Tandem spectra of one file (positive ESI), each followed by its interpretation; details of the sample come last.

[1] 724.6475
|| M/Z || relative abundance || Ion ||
|| 724.648 || 100 || C44H86NO6+ (precursor) ||
|| 425.362 || 14 || C26H49O4+ ||
|| 689.636 || 14 ||  ||
|| 591.535 || 11 || C38H71O4+ (loss of C6H15NO2) ||
|| 451.382 || 10 ||  ||
|| 664.465 || 9 ||  ||
|| 423.343 || 9 ||  ||
|| 437.363 || 8 || C27H49O4+ ||
|| 551.506 || 7 || C35H67O4+ (loss of C9H19NO2) ||
|| 605.548 || 7 || C39H73O4+ (loss of C5H13NO2) ||
|| 577.517 || 6 || C37H69O4+ (loss of C7H17NO2) ||
|| 426.407 || 5 ||  ||
|| 619.576 || 5 ||  ||
|| 706.715 || 5 ||  ||
|| 409.329 || 5 || C25H45O4+ ||
|| 411.343 || 4 ||  ||
|| 338.273 || 2 ||  ||
|| 313.271 || 2 ||  ||
|| 605.575 || 2 ||  ||
|| 608.396 || 2 ||  ||
|| 479.410 || 2 || C30H55O4+ ||
|| 563.496 || 2 ||  ||
|| 681.474 || 2 ||  ||
|| 465.380 || 2 || C28H51NO4+• ||
|| 427.398 || 2 ||  ||
|| 265.256 || 1 ||  ||
|| 467.415 || 1 ||  ||
|| 663.463 || 1 ||  ||
ID: Level 3: TG 41:1 | C44H82O6 | [M+NH4]+. RT 562 s.

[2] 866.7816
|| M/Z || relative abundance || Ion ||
|| 577.520 || 100 || C37H69O4+ ||
|| 866.777 || 97 || C53H104NO7+ (precursor) ||
|| 575.502 || 54 ||  ||
|| 549.485 || 42 || C35H65O4+ ||
|| 849.754 || 21 || C53H101O7+ (loss of NH3) ||
|| 831.742 || 18 || C53H99O6+ (loss of H2O + NH3) ||
|| 593.509 || 14 ||  ||
|| 592.508 || 9 ||  ||
|| 551.500 || 8 || C35H67O4+ ||
|| 579.525 || 5 ||  ||
|| 578.524 || 4 ||  ||
|| 567.483 || 3 ||  ||
|| 566.492 || 3 ||  ||
|| 591.496 || 3 ||  ||
|| 550.495 || 3 ||  ||
|| 595.523 || 3 ||  ||
|| 681.585 || 2 ||  ||
|| 683.601 || 2 ||  ||
|| 849.693 || 2 ||  ||
|| 807.596 || 2 ||  ||
|| 807.616 || 2 ||  ||
|| 339.292 || 2 ||  ||
|| 547.490 || 2 ||  ||
|| 683.579 || 2 ||  ||
|| 807.562 || 2 ||  ||
|| 547.460 || 2 ||  ||
|| 605.552 || 1 ||  ||
|| 594.525 || 1 ||  ||
ID: Composition C53H104NO7+; not identified further. Likely class: Glycerolipids. RT 566 s.

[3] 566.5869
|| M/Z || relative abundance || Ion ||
|| 566.589 || 100 || C37H76NO2+ (precursor) ||
|| 520.579 || 41 || C36H74N+ (loss of CH2O2) ||
|| 548.574 || 14 || C37H74NO+ (loss of H2O) ||
|| 282.317 || 5 ||  ||
|| 549.565 || 2 ||  ||
|| 370.369 || 2 || C23H48NO2+ (loss of C14H28) ||
|| 268.298 || 1 ||  ||
|| 310.352 || 1 ||  ||
|| 244.188 || 1 ||  ||
|| 522.601 || 1 ||  ||
|| 338.372 || 1 ||  ||
|| 280.297 || 1 ||  ||
ID: Likely formula C37H75NO2 ([M+H]+, ion C37H76NO2+). RT 567 s.

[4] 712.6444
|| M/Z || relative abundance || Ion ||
|| 712.648 || 100 || C43H86NO6+ (precursor) ||
|| 439.379 || 54 || C27H51O4+ ||
|| 579.537 || 34 ||  ||
|| 411.347 || 27 || C25H47O4+ ||
|| 551.503 || 18 || C35H67O4+ (loss of C8H19NO2) ||
|| 467.410 || 4 || C29H55O4+ ||
|| 495.440 || 3 || C31H59O4+ ||
|| 677.633 || 2 ||  ||
|| 523.465 || 2 ||  ||
|| 677.672 || 1 ||  ||
|| 607.568 || 1 ||  ||
|| 412.386 || 1 ||  ||
|| 630.447 || 1 ||  ||
|| 523.487 || 1 ||  ||
|| 239.233 || 1 ||  ||
|| 383.322 || 1 ||  ||
ID: Composition C43H86NO6+; not identified further. Likely class: Glycerolipids. RT 570 s.

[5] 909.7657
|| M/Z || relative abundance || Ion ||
|| 909.767 || 100 || C57H101N2O6+ (precursor) ||
|| 824.685 || 24 || C53H92O6+• ||
|| 59.062 || 3 ||  ||
|| 636.549 || 1 ||  ||
|| 849.668 || 1 ||  ||
|| 851.681 || 1 ||  ||
|| 850.639 || 1 ||  ||
ID: Composition C57H101N2O6+; not identified further. Another ion of the same compound would help confirm this. RT 591 s.

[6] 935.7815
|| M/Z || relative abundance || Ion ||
|| 935.781 || 100 || C59H103N2O6+ (precursor) ||
|| 850.706 || 19 || C58H92NO3+ (loss of CH11NO3) ||
|| 875.625 || 3 ||  ||
|| 59.061 || 2 || C2H7N2+ ||
|| 634.512 || 1 ||  ||
|| 899.665 || 1 ||  ||
|| 918.804 || 1 ||  ||
|| 899.627 || 1 ||  ||
|| 823.663 || 1 ||  ||
|| 548.485 || 1 ||  ||
|| 920.741 || 1 ||  ||
|| 918.737 || 1 ||  ||
|| 876.595 || 1 ||  ||
|| 634.538 || 1 ||  ||
ID: Composition C59H103N2O6+; not identified further. Another ion of the same compound would help confirm this. RT 593 s.

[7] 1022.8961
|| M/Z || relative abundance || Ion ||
|| 1004.889 || 100 || C62H118NO8+ (loss of H2O) ||
|| 1022.890 || 73 || C62H120NO9+ (precursor) ||
|| 604.602 || 16 || C40H78NO2+ ||
|| 264.267 || 6 || C18H34N+ ||
|| 632.633 || 4 || C42H82NO2+ ||
|| 401.284 || 3 ||  ||
|| 632.672 || 3 ||  ||
|| 586.594 || 2 ||  ||
|| 765.602 || 2 ||  ||
|| 622.604 || 2 ||  ||
|| 849.682 || 1 ||  ||
|| 373.257 || 1 ||  ||
|| 576.582 || 1 ||  ||
|| 576.561 || 1 ||  ||
|| 622.631 || 1 ||  ||
ID: Likely formula C62H119NO9 ([M+H]+, ion C62H120NO9+). Likely class: Sphingolipids. RT 593 s.
Candidates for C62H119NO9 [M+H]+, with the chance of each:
CCCCCCCCCCCCCC=CC(O)C(COC1OC(CO)C(O)C(O)C1OC(=O)CCCCCCCCCCCCCCC)NC(=O)CCCCCCCCCCCCCCCCCCCCC (in silico): 20%
CCCCCCCCCCCCCC=CC(O)C(COC1OC(COC(=O)CCCCCCCCCCCCCCC)C(O)C(O)C1O)NC(=O)CCCCCCCCCCCCCCCCCCCCC (in silico): 4%
something else: 76%

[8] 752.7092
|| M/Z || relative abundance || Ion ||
|| 717.675 || 100 || C47H89O4+ (loss of H2O + NH3) ||
|| 752.714 || 69 || C47H94NO5+ (precursor) ||
|| 453.432 || 52 || C29H57O3+ ||
|| 339.290 || 36 || C21H39O3+ ||
|| 709.525 || 3 ||  ||
|| 508.576 || 2 ||  ||
|| 735.686 || 2 ||  ||
|| 735.709 || 2 ||  ||
|| 132.139 || 2 ||  ||
|| 611.538 || 2 ||  ||
|| 709.544 || 1 ||  ||
|| 88.113 || 1 ||  ||
|| 735.482 || 1 ||  ||
ID: Likely formula C47H90O5 ([M+NH4]+, ion C47H94NO5+). Likely class: Glycerolipids. RT 598 s.

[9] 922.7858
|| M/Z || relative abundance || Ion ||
|| 922.790 || 100 || C59H104NO6+ (precursor) ||
|| 601.522 || 27 ||  ||
|| 905.768 || 15 ||  ||
|| 623.505 || 12 || C41H67O4+ ||
|| 625.523 || 12 ||  ||
|| 575.505 || 8 ||  ||
|| 651.538 || 4 || C43H71O4+ ||
|| 599.505 || 4 || C39H67O4+ ||
|| 649.521 || 4 || C43H69O4+ ||
|| 573.483 || 2 ||  ||
|| 287.238 || 2 || C20H31O+ ||
|| 339.292 || 2 ||  ||
|| 627.542 || 2 ||  ||
|| 337.276 || 2 ||  ||
|| 887.761 || 1 ||  ||
|| 269.227 || 1 ||  ||
|| 549.484 || 1 ||  ||
|| 313.254 || 1 ||  ||
|| 203.179 || 1 ||  ||
|| 603.542 || 1 ||  ||
|| 919.865 || 1 ||  ||
|| 577.504 || 1 ||  ||
ID: Composition C59H104NO6+; not identified further. Likely class: Glycerolipids. RT 609 s.

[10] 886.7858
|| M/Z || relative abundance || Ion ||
|| 886.790 || 100 || C56H104NO6+ (precursor) ||
|| 589.522 || 18 || C38H69O4+ ||
|| 587.507 || 16 ||  ||
|| 601.520 || 16 || C39H69O4+ ||
|| 869.764 || 7 ||  ||
|| 573.490 || 5 || C37H65O4+ ||
|| 615.540 || 5 ||  ||
|| 599.502 || 4 || C39H67O4+ ||
|| 575.506 || 4 || C37H67O4+ ||
|| 613.519 || 3 || C40H69O4+ ||
|| 591.538 || 3 ||  ||
|| 868.851 || 3 ||  ||
|| 603.534 || 3 || C39H71O4+ ||
|| 577.522 || 2 || C37H69O4+ ||
|| 851.767 || 1 ||  ||
|| 339.288 || 1 ||  ||
|| 857.770 || 1 ||  ||
|| 883.976 || 1 ||  ||
|| 874.770 || 1 ||  ||
|| 563.511 || 1 ||  ||
|| 184.072 || 1 ||  ||
|| 263.239 || 1 ||  ||
|| 612.614 || 1 ||  ||
|| 264.272 || 1 ||  ||
|| 627.537 || 1 ||  ||
|| 261.225 || 1 ||  ||
ID: Composition C56H104NO6+; not identified further. Likely class: Glycerolipids. RT 621 s.

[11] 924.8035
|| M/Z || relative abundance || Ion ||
|| 924.806 || 100 || C59H106NO6+ (precursor) ||
|| 603.538 || 41 ||  ||
|| 625.523 || 26 ||  ||
|| 907.781 || 17 ||  ||
|| 601.521 || 9 || C39H69O4+ ||
|| 651.538 || 6 || C43H71O4+ ||
|| 339.291 || 5 || C21H39O3+ ||
|| 577.522 || 5 ||  ||
|| 627.535 || 4 || C41H71O4+ ||
|| 287.238 || 3 || C20H31O+ ||
|| 575.507 || 3 ||  ||
|| 269.225 || 2 || C20H29+ ||
|| 203.179 || 2 ||  ||
|| 889.774 || 1 ||  ||
|| 921.849 || 1 ||  ||
|| 313.264 || 1 ||  ||
|| 653.550 || 1 ||  ||
|| 265.255 || 1 ||  ||
|| 623.507 || 1 ||  ||
|| 551.497 || 1 ||  ||
ID: Composition C59H106NO6+; not identified further. Likely class: Glycerolipids. RT 622 s.

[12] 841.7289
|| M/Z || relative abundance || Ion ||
|| 551.505 || 100 || C35H67O4+ ||
|| 563.631 || 70 ||  ||
|| 579.538 || 29 ||  ||
|| 562.642 || 17 ||  ||
|| 559.531 || 13 || C34H71O5+ ||
|| 656.540 || 9 ||  ||
|| 585.534 || 9 ||  ||
|| 549.748 || 9 ||  ||
|| 824.769 || 8 ||  ||
|| 523.459 || 8 ||  ||
|| 585.493 || 7 ||  ||
|| 552.484 || 7 ||  ||
|| 552.516 || 7 ||  ||
|| 184.070 || 6 ||  ||
|| 783.585 || 6 ||  ||
|| 558.490 || 3 ||  ||
|| 239.235 || 3 ||  ||
|| 656.586 || 3 ||  ||
ID: Best ion formula, uncertain: C52H98NaO6+. RT 631 s.

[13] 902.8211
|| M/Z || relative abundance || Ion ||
|| 603.533 || 100 || C39H71O4+ ||
|| 902.818 || 65 || C57H108NO6+ (precursor) ||
|| 885.792 || 35 || C57H105O6+ (loss of NH3) ||
|| 605.539 || 30 || C38H71NO4+• ||
|| 605.326 || 27 ||  ||
|| 601.519 || 27 || C39H69O4+ ||
|| 575.503 || 20 || C37H67O4+ ||
|| 629.550 || 18 || C41H73O4+ ||
|| 631.567 || 12 || C41H75O4+ ||
|| 604.574 || 11 ||  ||
|| 265.251 || 8 || C18H33O+ ||
|| 339.289 || 8 || C21H39O3+ ||
|| 604.950 || 8 ||  ||
|| 577.519 || 7 || C37H69O4+ ||
|| 899.937 || 7 ||  ||
|| 867.784 || 4 ||  ||
|| 247.241 || 3 ||  ||
|| 605.160 || 3 ||  ||
|| 604.985 || 2 ||  ||
|| 263.237 || 1 ||  ||
|| 605.726 || 1 ||  ||
|| 135.116 || 1 ||  ||
|| 529.498 || 1 ||  ||
|| 121.101 || 1 ||  ||
ID: Composition C57H108NO6+; not identified further. Likely class: Glycerolipids. RT 636 s.

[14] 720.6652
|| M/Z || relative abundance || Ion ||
|| 369.350 || 100 || C27H45+ ||
|| 720.673 || 46 ||  ||
|| 605.555 || 33 || C42H71NO+• ||
|| 662.606 || 12 ||  ||
|| 579.539 || 11 || C40H69NO+• ||
|| 595.686 || 9 ||  ||
|| 661.593 || 7 || C46H77O2+ (loss of C3H9N) ||
|| 605.526 || 6 || C42H69O2+ (loss of C7H17N) ||
|| 703.528 || 5 ||  ||
|| 189.164 || 5 || C14H21+ ||
|| 703.732 || 3 ||  ||
|| 257.249 || 2 ||  ||
|| 287.276 || 2 ||  ||
|| 184.076 || 1 ||  ||
|| 595.718 || 1 ||  ||
|| 259.242 || 1 ||  ||
|| 161.127 || 1 ||  ||
|| 421.262 || 1 ||  ||
|| 203.175 || 1 ||  ||
ID: Composition C49H86NO2+; not identified further. Likely class: Steroids and steroid derivatives. RT 664 s.

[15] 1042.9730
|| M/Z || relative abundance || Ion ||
|| 1042.972 || 100 || C67H128NO6+ (precursor) ||
|| 743.692 || 12 || C49H91O4+ ||
|| 771.726 || 11 || C51H95O4+ ||
|| 575.505 || 8 || C37H67O4+ ||
|| 745.710 || 8 || C49H93O4+ ||
|| 769.711 || 4 ||  ||
|| 300.328 || 4 ||  ||
|| 547.470 || 3 ||  ||
|| 603.537 || 3 || C39H71O4+ ||
|| 1025.946 || 1 || C67H125O6+ (loss of NH3) ||
|| 687.627 || 1 || C45H83O4+ ||
|| 741.668 || 1 ||  ||
|| 797.732 || 1 || C53H97O4+ ||
|| 601.534 || 1 ||  ||
|| 657.581 || 1 || C43H77O4+ ||
|| 715.656 || 1 || C47H87O4+ ||
|| 1025.990 || 1 ||  ||
|| 689.635 || 1 ||  ||
|| 651.746 || 1 ||  ||
|| 631.568 || 1 || C41H75O4+ ||
ID: Composition C67H128NO6+; not identified further. Likely class: Glycerolipids. RT 711 s.

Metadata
Source: Mus musculus
Time: 16 weeks of age
Treatment: control diet
Strain: C57BL/6
Material: dorsal root ganglia
Title: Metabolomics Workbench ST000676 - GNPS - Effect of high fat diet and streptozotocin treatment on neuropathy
